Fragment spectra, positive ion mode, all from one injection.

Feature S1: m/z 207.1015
strong (>30%): 161.0961 [C11H13O+ (loss of CH2O2)] 133.1012 [C10H13+ (loss of C2H2O3)] 105.0699 [C8H9+] 163.1117 [C11H15O+ (loss of CO2)]
medium (5-30%): 133.0649 [C9H9O+ (loss of C3H6O2)] 189.0912 [C12H13O2+ (loss of H2O)] 151.0757 [C9H11O2+ (loss of C3H4O)] 93.0697 [C7H9+] 175.0392 99.0441 [C5H7O2+] 107.0857 [C8H11+] 143.0855 [C11H11+ (loss of CH2O2 + H2O)] 145.1015 [C11H13+ (loss of CH2O3)] 71.0493 [C4H7O+] 207.1022 [C12H15O3+ (precursor)] 119.0493 [C8H7O+ (loss of C4H8O2)] 119.0857 [C9H11+ (loss of C3H4O3)] 179.1069 [C11H15O2+ (loss of CO)] 121.0649 [C8H9O+ (loss of C4H6O2)] 147.0445 [C9H7O2+ (loss of C3H8O)] 123.0806 [C8H11O+ (loss of C4H4O2)] 137.0600 [C8H9O2+ (loss of C4H6O)]
Which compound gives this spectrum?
Composition C12H15O3+; not identified further. RT = 404 s

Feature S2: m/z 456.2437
strong (>30%): 59.0494 [C3H7O+] 115.1118 [C7H15O+]
medium (5-30%): 191.1642 [C10H23O3+] 127.0390 [C6H7O3+] 85.0284 [C4H5O2+] 105.0183 [C3H5O4+] 145.0496 [C6H9O4+] 57.0701 [C4H9+] 173.1535 [C10H21O2+]
weak (<5%): 97.0284 [C5H5O2+] 109.0285 159.0289 99.0443 69.0337 231.0506 117.0914 87.0078 97.1012
Annotation?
C19H38NO11+; most likely C19H34O11 as [M+NH4]+. No structure assigned. Class: Fatty Acyls. RT = 388 s

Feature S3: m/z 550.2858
strong (>30%): 353.1959 [C19H29O6+]
medium (5-30%): 215.1431 [C15H19O+] 135.0805 [C9H11O+] 69.0700 [C5H9+] 261.1483 [C16H21O3+] 163.0754 [C10H11O2+] 243.1382 [C16H19O2+] 137.0960 [C9H13O+] 143.0702 [C7H11O3+] 233.1537 [C15H21O2+] 187.1482 [C14H19+] 165.0911 [C10H13O2+] 81.0700 [C6H9+] 153.0908 [C9H13O2+] 119.0856 [C9H11+] 181.0862 [C10H13O3+] 335.1849 151.0756 [C9H11O2+] 107.0855 [C8H11+]
weak (<5%): 97.0648 147.0805 197.1321
What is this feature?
C25H44NO12+; most likely C25H40O12 as [M+NH4]+. No structure assigned. RT = 378 s

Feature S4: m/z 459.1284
strong (>30%): 307.0963 [C19H15O4+] 293.0807 [C18H13O4+] 265.0860 [C17H13O3+] 325.1070 [C19H17O5+] 201.0546 [C12H9O3+]
medium (5-30%): 233.0597 [C16H9O2+] 297.1134 292.0726 [C18H12O4+•] 237.0903 [C16H13O2+] 175.0393 [C10H7O3+] 137.0600 [C8H9O2+] 310.0829 279.1017 [C18H15O3+]
weak (<5%): 247.0761 [C17H11O2+] 278.0573 264.0790 234.0683 250.0625 205.0648 282.0893 203.0705 227.0707
Best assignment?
C23H23O10+; most likely C23H22O10 as [M+H]+. No structure assigned. RT = 387 s

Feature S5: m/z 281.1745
strong (>30%): 93.0699 [C7H9+] 79.0543 [C6H7+] 81.0699 [C6H9+] 147.1170 [C11H15+] 67.0544 [C5H7+] 171.1168 [C13H15+] 91.0543 [C7H7+] 105.0700 [C8H9+] 95.0857 [C7H11+] 119.0855 [C9H11+] 107.0856 [C8H11+] 161.1328 [C12H17+] 83.0491 [C5H7O+] 95.0494 [C6H7O+] 129.0702 [C10H9+]
medium (5-30%): 133.1017 [C10H13+] 83.0855 [C6H11+] 145.1013 [C11H13+] 123.0804 [C8H11O+] 143.0856 [C11H11+] 69.0699 [C5H9+] 57.0337 [C3H5O+]
Which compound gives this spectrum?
Composition C16H25O4+; not identified further. RT = 377 s

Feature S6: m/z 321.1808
strong (>30%): 128.1070 [C7H14NO+] 120.0808 [C8H10N+] 166.0863 [C9H12NO2+] 86.0964 [C5H12N+]
medium (5-30%): 156.1020 [C8H14NO2+]
weak (<5%): 149.0600 131.0492
What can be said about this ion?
C17H25N2O4+; most likely C17H24N2O4 as [M+H]+. No structure assigned. RT = 401 s.
Ranked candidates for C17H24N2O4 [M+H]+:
CC(=O)NC(CC(C)C)C(=O)NC(Cc1ccccc1)C(=O)O, p=20%
CCC(C)C(NC(C)=O)C(=O)NC(Cc1ccccc1)C(=O)O (in silico), p=16%
none of these, p=64%

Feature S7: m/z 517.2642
strong (>30%): 109.0648 [C7H9O+] 217.1586 [C15H21O+] 199.1481 [C15H19+] 165.0910 [C10H13O2+] 81.0699 [C6H9+]
medium (5-30%): 153.0910 [C9H13O2+] 245.1535 [C16H21O2+] 173.1324 [C13H17+] 107.0856 [C8H11+] 181.0858 [C10H13O3+] 201.1637 [C15H21+] 147.0804 [C10H11O+] 337.2009 [C19H29O5+] 119.0856 [C9H11+] 319.1904 [C19H27O4+] 135.0805 [C9H11O+] 183.1017 [C10H15O3+] 157.1012 [C12H13+] 93.0699 [C7H9+] 137.0962 [C9H13O+] 131.0856 [C10H11+] 263.1638 [C16H23O3+]
What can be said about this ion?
Composition C25H41O11+; not identified further. RT = 394 s

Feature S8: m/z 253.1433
strong (>30%): 91.0542 [C7H7+] 133.1012 [C10H13+] 105.0699 [C8H9+]
medium (5-30%): 67.0543 [C5H7+] 119.0855 [C9H11+] 161.0959 [C11H13O+ (loss of C3H8O3)] 83.0490 [C5H7O+] 79.0543 [C6H7+] 81.0336 [C5H5O+] 57.0338 [C3H5O+] 81.0700 [C6H9+] 95.0493 [C6H7O+] 117.0698 [C9H9+] 253.1434 [C14H21O4+ (precursor)] 143.0854 179.1075 93.0700 [C7H9+] 107.0855 [C8H11+] 97.0285 [C5H5O2+] 149.0963 [C10H13O+] 107.0491 [C7H7O+] 151.1121 [C10H15O+]
Best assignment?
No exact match. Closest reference: Jasmonic acid, CCC=CCC1C(=O)CCC1CC(=O)O ([M+H]+ 211.1329), shifted by +42.0106 (+C2H2O). 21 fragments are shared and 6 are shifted. Likely C14H20O4, observed as [M+H]+. The formula is firmer than the structure. RT = 385 s

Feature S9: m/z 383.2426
strong (>30%): 125.0961 [C8H13O+] 81.0699 [C6H9+] 97.1012 [C7H13+] 123.0804 [C8H11O+] 163.1116 [C11H15O+] 291.1953 [C18H27O3+ (loss of C3H8O3)] 189.1121 [C9H17O4+] 67.0543 [C5H7+] 181.1222 [C11H17O2+] 107.0855 [C8H11+] 95.0856 [C7H11+]
medium (5-30%): 93.0699 [C7H9+] 111.0440 [C6H7O2+] 273.1847 [C18H25O2+] 109.1013 [C8H13+] 69.0700 [C5H9+] 121.1013 [C9H13+] 145.1010 [C11H13+] 83.0855 [C6H11+] 135.1167 [C10H15+] 79.0542 [C6H7+] 119.0854 [C9H11+]
Identity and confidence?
Composition C21H35O6+; not identified further. RT = 390 s

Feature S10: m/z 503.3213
strong (>30%): 123.1168 [C9H15+] 81.0699 [C6H9+] 93.0699 [C7H9+] 121.1012 [C9H13+] 95.0855 [C7H11+] 109.1013 [C8H13+] 139.1117 [C9H15O+] 213.1636 [C16H21+] 69.0700 [C5H9+] 167.1064 107.0855 [C8H11+] 95.0492
medium (5-30%): 135.1169 [C10H15+] 147.1167 [C11H15+] 203.1794 161.1323 [C12H17+] 85.0285 [C4H5O2+] 119.0855 [C9H11+] 133.1012 [C10H13+] 105.0698 [C8H9+] 85.0647 [C5H9O+] 159.1168 [C12H15+]
What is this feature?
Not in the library, but it fragments like a known compound (C=C1C(OC2OC(CO)C(O)C(O)C2O)CC2C(C)(C)C(O)CCC2(C)C1CCC(C)=CCO) offset by +18.0106 = +H2O. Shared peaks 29, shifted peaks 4. Ion formula C26H47O9+. The scaffold is a hypothesis. RT = 382 s

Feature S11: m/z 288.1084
strong (>30%): 114.0373 [C5H8NS+]
medium (5-30%): 81.0699 [C6H9+] 103.0576 [C5H11S+] 55.0545 [C4H7+] 109.0649 [C7H9O+] 71.9903 [C2H2NS+]
weak (<5%): 83.0856 127.0754 79.0542
What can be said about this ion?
Tentative composition C13H22NO2S2+. RT = 377 s

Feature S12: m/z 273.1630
strong (>30%): 125.1074 [C7H13N2+] 207.1857 [C13H23N2+ (loss of H2O2S)]
medium (5-30%): 83.0855 [C6H11+]
weak (<5%): 273.1624 [C13H25N2O2S+ (precursor)] 209.2018 127.1230 99.0441
What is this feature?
Tentative composition C13H25N2O2S+. RT = 403 s.
Ranked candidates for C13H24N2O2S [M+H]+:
(cyclohexylamino)-cyclohexyliminomethanesulfinic acid, O=S(O)C(=NC1CCCCC1)NC1CCCCC1, p=42%
none of these, p=58%

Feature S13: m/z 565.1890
strong (>30%): 477.2096 [C23H34NaO9+ (loss of C2O4)] 435.1989 [C21H32NaO8+] 565.1898 [C25H34NaO13+ (precursor)]
medium (5-30%): 331.0637 [C11H16NaO10+] 521.1995 [C24H34NaO11+ (loss of CO2)] 417.1879 [C21H30NaO7+] 231.1353 [C13H20NaO2+] 287.0738 [C10H16NaO8+] 253.0323 [C9H10NaO7+] 375.0540 [C12H16NaO12+] 479.1877 [C22H32NaO10+ (loss of C3H2O3)] 127.0004 [C3H4NaO4+] 213.1245 [C13H18NaO+] 313.0527 [C11H14NaO9+] 167.0312 [C6H8NaO4+] 209.0417 [C8H10NaO5+] 269.0633 [C10H14NaO7+] 271.0424 [C9H12NaO8+]
weak (<5%): 227.0532 [C8H12NaO6+] 375.1785 459.1977 285.0581
Annotation?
C25H34NaO13+; most likely C25H34O13 as [M+Na]+. No structure assigned. RT = 398 s.
Ranked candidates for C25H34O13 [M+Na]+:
CC1=CC(=O)CC(C)(C)C1C=CC(C)OC1OC(COC(=O)CC(=O)O)C(O)C(OC(=O)CC(=O)O)C1O (in silico), p=13%
none of these, p=87%

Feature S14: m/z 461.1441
strong (>30%): 383.1125 [C21H19O7+ (loss of C2H6O3)] 275.0548 [C14H11O6+] 231.0651 [C13H11O4+] 351.0863 [C20H15O6+] 323.0912 [C19H15O5+]
medium (5-30%): 368.0892 [C20H16O7+•] 263.0694 289.0705 [C15H13O6+] 417.2102 411.1070 [C22H19O8+ (loss of CH6O2)] 355.1176 [C20H19O6+] 181.0491 [C9H9O4+] 291.0598 308.0674 247.0578 153.0542 [C8H9O3+]
weak (<5%): 356.1253 295.0968 [C18H15O4+] 350.0778 379.0812 [C21H15O7+ (loss of C2H10O3)] 265.0856 [C17H13O3+] 235.0755 [C16H11O2+]
Annotation?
C23H25O10+; most likely C23H24O10 as [M+H]+. No structure assigned. Class: Aryltetralin lignans. RT = 380 s.
Ranked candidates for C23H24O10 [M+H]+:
COC(=O)C1C(C(=O)O)=Cc2cc(OC)c(O)c(OC)c2C1c1cc(OC)c(O)c(OC)c1 (in silico), p=11%
none of these, p=89%

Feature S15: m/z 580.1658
strong (>30%): 291.1953 275.0549 [C14H11O6+] 383.1124 [C21H19O7+] 273.1848 [C18H25O2+] 189.1121 [C9H17O4+] 81.0699 [C6H9+] 383.2427 365.2321 125.0962 [C8H13O+] 351.0862 [C20H15O6+]
medium (5-30%): 163.1117 [C11H15O+] 227.1276 [C12H19O4+] 123.0805 [C8H11O+] 265.0859 [C17H13O3+] 325.1071 [C19H17O5+] 181.1222 [C11H17O2+] 191.1065 [C12H15O2+] 97.1012 [C7H13+] 193.1223 [C12H17O2+] 165.0910 [C10H13O2+] 297.1120 [C18H17O4+] 145.1010 [C11H13+]
Annotation?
Level 4: C26H30NO14+. RT = 388 s

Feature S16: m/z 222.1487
strong (>30%): 222.1488 [C13H20NO2+ (precursor)] 124.0757 [C7H10NO+ (loss of C6H10O)]
medium (5-30%): 96.0808 [C6H10N+] 70.0652 [C4H8N+] 153.0785 [C8H11NO2+•] 204.1382 [C13H18NO+ (loss of H2O)] 194.1539 [C12H20NO+ (loss of CO)] 69.0700 [C5H9+] 98.0964 [C6H12N+] 150.1277 [C10H16N+ (loss of C3H4O2)] 71.0491 [C4H7O+] 176.1429 [C12H18N+ (loss of CH2O2)] 122.0601 [C7H8NO+] 86.0600 [C4H8NO+]
weak (<5%): 152.1069 [C9H14NO+ (loss of C4H6O)] 152.0704 [C8H10NO2+ (loss of C5H10)] 178.1224 68.0494 166.0859 109.1009 108.0807 137.0958
What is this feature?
Composition C13H20NO2+; not identified further. RT = 377 s

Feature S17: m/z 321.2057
strong (>30%): 163.1117 [C11H15O+] 145.1015 [C11H13+] 149.0961 [C10H13O+] 247.1688 [C16H23O2+ (loss of C3H6O2)] 81.0700 [C6H9+] 131.0857 [C10H11+] 219.1745 [C15H23O+] 229.1586 [C16H21O+ (loss of C3H8O3)] 109.0651 [C7H9O+] 107.0856 [C8H11+] 121.1012 [C9H13+] 119.0856 [C9H11+] 133.1012 [C10H13+] 201.1641 [C15H21+] 69.0700 [C5H9+] 105.0698 [C8H9+] 95.0856 [C7H11+] 321.2054 [C19H29O4+ (precursor)] 57.0337 [C3H5O+] 179.1068 [C11H15O2+] 93.0699 [C7H9+] 159.1172 [C12H15+]
Best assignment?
Composition C19H29O4+; not identified further. RT = 397 s

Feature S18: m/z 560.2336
strong (>30%): 133.1012 [C10H13+] 191.1430 [C13H19O+] 137.0961 [C9H13O+]
medium (5-30%): 127.0390 [C6H7O3+] 107.0855 [C8H11+] 149.1325 [C11H17+] 109.0284 [C6H5O2+] 173.1324 [C13H17+] 135.0804 [C9H11O+]
weak (<5%): 121.1011 [C9H13+] 69.0336 163.1479 97.0285 105.0182 213.0391 231.0498 147.1167 107.0490 109.1012 81.0336 109.0648 149.0962
Which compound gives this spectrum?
C25H38NO13+; most likely C25H34O13 as [M+NH4]+. No structure assigned. RT = 397 s.
Ranked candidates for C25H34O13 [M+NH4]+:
CC1=CC(=O)CC(C)(C)C1C=CC(C)OC1OC(COC(=O)CC(=O)O)C(O)C(OC(=O)CC(=O)O)C1O (in silico), p=11%
none of these, p=89%

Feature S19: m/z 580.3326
strong (>30%): 291.1953 [C18H27O3+] 273.1847 [C18H25O2+] 189.1120 [C9H17O4+] 81.0699 [C6H9+] 383.2426 [C21H35O6+]
medium (5-30%): 365.2320 125.0961 [C8H13O+] 163.1116 [C11H15O+] 227.1275 [C12H19O4+] 275.0547 [C14H11O6+] 123.0804 [C8H11O+] 383.1125 181.1222 [C11H17O2+] 165.0911 [C10H13O2+] 191.1065 [C12H15O2+] 171.1018 [C9H15O3+] 193.1224 [C12H17O2+] 145.1012 [C11H13+] 97.1012 [C7H13+] 109.1012 [C8H13+] 223.1328 [C13H19O3+] 107.0854 [C8H11+]
What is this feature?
C27H50NO12+; most likely C27H46O12 as [M+NH4]+. No structure assigned. RT = 389 s

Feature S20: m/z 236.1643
strong (>30%): 204.1383 [C13H18NO+ (loss of CH4O)] 236.1644 [C14H22NO2+ (precursor)]
medium (5-30%): 136.0757 [C8H10NO+]
weak (<5%): 148.0758 176.1439 135.0675 180.1024 166.0864 167.0944 168.1024
What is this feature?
Composition C14H22NO2+; not identified further. RT = 395 s

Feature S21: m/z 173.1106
strong (>30%): 173.1106 [C8H17N2S+ (precursor)] 100.1120 [C6H14N+ (loss of C2H3NS)]
medium (5-30%): 91.0324 [C2H7N2S+ (loss of C6H10)] 83.0855 [C6H11+ (loss of C2H6N2S)] 149.9404
weak (<5%): 131.9298 74.0059 [C2H4NS+ (loss of C6H13N)] 142.0684 [C7H12NS+ (loss of CH5N)] 150.0142 55.0544 [C4H7+] 90.9031
Best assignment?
C8H17N2S+; most likely C8H16N2S as [M+H]+. No structure assigned. RT = 395 s.
Ranked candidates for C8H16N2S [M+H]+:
1-cyclohexyl-3-methylthiourea, CNC(=S)NC1CCCCC1, p=44%
none of these, p=56%

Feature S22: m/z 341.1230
strong (>30%): 161.0961 [C11H13O+] 99.0441 [C5H7O2+] 133.1012 [C10H13+] 105.0699 [C8H9+] 179.1066 [C11H15O2+]
medium (5-30%): 163.1117 [C11H15O+] 71.0492 [C4H7O+] 189.0912 [C12H13O2+] 133.0649 [C9H9O+] 123.0806 [C8H11O+]
weak (<5%): 151.1112 [C10H15O+] 207.1025 107.0854 143.0855 151.0756 93.0700 229.1432 145.1015 169.0264 119.0854 135.1169 121.1008
Which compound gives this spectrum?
Tentative composition C16H21O8+. RT = 401 s

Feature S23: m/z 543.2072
strong (>30%): 191.1430 [C13H19O+] 151.1118 [C10H15O+] 127.0390 [C6H7O3+] 137.0961 [C9H13O+] 133.1012 [C10H13+]
medium (5-30%): 209.1535 [C13H21O2+] 109.0285 [C6H5O2+] 149.1325 [C11H17+] 107.0856 [C8H11+] 163.1480 [C12H19+] 173.1325 [C13H17+] 121.1012 [C9H13+] 109.1012 [C8H13+] 95.0856 [C7H11+] 125.0961 [C8H13O+] 135.0804 [C9H11O+] 149.0963 [C10H13O+] 69.0336 [C4H5O+] 97.0284 [C5H5O2+] 147.1168 [C11H15+] 81.0335 [C5H5O+] 105.0183 [C3H5O4+]
Best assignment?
C25H35O13+; most likely C25H34O13 as [M+H]+. No structure assigned. RT = 395 s.
Ranked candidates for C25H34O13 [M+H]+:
CC1=CC(=O)CC(C)(C)C1C=CC(C)OC1OC(COC(=O)CC(=O)O)C(O)C(OC(=O)CC(=O)O)C1O (in silico), p=13%
none of these, p=87%

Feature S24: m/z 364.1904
strong (>30%): 225.0909 [C15H13O2+] 319.1328 [C21H19O3+ (loss of C2H7N)]
medium (5-30%): 197.0960 [C14H13O+]
weak (<5%): 213.0911 [C14H13O2+] 169.1009 243.1015 364.1896 [C23H26NO3+ (precursor)] 107.0491
Identity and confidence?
Composition C23H26NO3+; not identified further. Class: Benzene and substituted derivatives. RT = 391 s

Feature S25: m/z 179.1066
strong (>30%): 133.1012 [C10H13+ (loss of CH2O2)] 105.0699 [C8H9+ (loss of C3H6O2)]
medium (5-30%): 115.0411 123.0804 [C8H11O+ (loss of C3H4O)] 179.1065 [C11H15O2+ (precursor)] 161.0960 [C11H13O+ (loss of H2O)] 114.0372 151.1118 [C10H15O+ (loss of CO)] 119.0856 [C9H11+ (loss of C2H4O2)]
weak (<5%): 123.1166 [C9H15+ (loss of C2O2)] 107.0854 [C8H11+ (loss of C3H4O2)] 95.0852 [C7H11+ (loss of C4H4O2)] 91.0543 93.0698 71.9901 81.0698 120.0556 56.0577 135.1167 155.9744 55.0545 137.0593
What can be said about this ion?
Composition C11H15O2+; not identified further. RT = 403 s

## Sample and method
Organism: Arabidopsis thaliana
Mass spectrometer: Q Exactive
Genotype: tt4-2 mutant expressing kava SPS1
Dataset: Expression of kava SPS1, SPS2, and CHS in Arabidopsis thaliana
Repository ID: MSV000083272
